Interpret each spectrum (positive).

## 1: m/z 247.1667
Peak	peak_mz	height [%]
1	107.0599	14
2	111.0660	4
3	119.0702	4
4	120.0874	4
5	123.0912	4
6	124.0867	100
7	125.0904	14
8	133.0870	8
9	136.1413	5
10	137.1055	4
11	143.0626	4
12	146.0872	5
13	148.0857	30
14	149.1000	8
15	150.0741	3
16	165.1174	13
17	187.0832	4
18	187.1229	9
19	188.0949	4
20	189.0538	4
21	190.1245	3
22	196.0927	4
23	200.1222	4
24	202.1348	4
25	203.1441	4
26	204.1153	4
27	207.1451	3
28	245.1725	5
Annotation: Peaks explained: 124.0867 C6H10N3+, 123.0912 C7H11N2+, 107.0599 C6H7N2+. The ion is C12H19N6+. Estimated probability 0.97. tR 730 s.

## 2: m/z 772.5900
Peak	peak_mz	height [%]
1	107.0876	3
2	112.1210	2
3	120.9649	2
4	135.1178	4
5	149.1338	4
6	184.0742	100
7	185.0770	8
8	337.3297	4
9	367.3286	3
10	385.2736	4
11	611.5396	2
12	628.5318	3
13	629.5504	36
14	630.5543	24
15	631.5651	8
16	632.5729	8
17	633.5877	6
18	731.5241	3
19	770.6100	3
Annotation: Assigned ions: 632.5729 C37H79NO4P+, 631.5651 C41H75O4+, 629.5504 C41H73O4+, 184.0742 C5H15NO4P+. The ion is C43H83NO8P+. Class: Glycerophospholipids. Estimated probability 0.98. tR 565 s.

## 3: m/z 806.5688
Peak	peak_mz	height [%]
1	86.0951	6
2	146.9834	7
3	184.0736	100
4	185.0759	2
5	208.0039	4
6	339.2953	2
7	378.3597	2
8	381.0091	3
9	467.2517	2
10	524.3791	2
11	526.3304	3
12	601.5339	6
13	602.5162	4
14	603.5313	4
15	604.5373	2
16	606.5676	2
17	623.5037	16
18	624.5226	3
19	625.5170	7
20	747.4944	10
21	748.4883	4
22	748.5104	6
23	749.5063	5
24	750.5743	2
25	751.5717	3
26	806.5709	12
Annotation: Fragment formulas: 747.4944 C43H72O8P+, 184.0736 C5H15NO4P+, 146.9834 C4H4O4P+. Likely formula C46H80NO8P ([M+H]+, ion C46H81NO8P+). Estimated probability 0.91. tR 548 s.

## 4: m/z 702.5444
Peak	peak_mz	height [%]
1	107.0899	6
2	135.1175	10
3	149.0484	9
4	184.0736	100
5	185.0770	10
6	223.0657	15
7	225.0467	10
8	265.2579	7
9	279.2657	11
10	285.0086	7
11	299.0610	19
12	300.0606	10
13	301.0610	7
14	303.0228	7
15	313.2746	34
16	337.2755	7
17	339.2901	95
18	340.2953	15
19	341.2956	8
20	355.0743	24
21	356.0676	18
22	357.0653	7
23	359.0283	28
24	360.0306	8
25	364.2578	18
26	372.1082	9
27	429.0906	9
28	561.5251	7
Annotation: Peaks explained: 339.2901 C21H39O3+, 184.0736 C5H15NO4P+. The ion is C39H77NO7P+. Estimated probability 0.98. tR 578 s.

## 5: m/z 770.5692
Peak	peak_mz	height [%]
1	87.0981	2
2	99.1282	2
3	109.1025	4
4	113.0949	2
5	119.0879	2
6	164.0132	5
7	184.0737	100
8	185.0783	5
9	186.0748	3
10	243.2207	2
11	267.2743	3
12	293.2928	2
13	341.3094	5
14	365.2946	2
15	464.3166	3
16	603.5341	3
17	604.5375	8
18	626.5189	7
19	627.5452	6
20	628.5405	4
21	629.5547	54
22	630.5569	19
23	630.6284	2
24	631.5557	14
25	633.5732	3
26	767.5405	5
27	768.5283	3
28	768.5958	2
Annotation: Main product ions: 628.5405 C37H75NO4P+, 627.5452 C38H76O4P+, 184.0737 C5H15NO4P+. The ion is C43H81NO8P+. Estimated probability 1.00. tR 567 s.

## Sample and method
Sample origin: Homo sapiens
Acquired on: maXis
Material: breast milk
Clinical group: healthy
Method: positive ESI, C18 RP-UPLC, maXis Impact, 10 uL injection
Extract: methanol-water (4:1)
Tags: breast milk, GNPS, SEED CMI
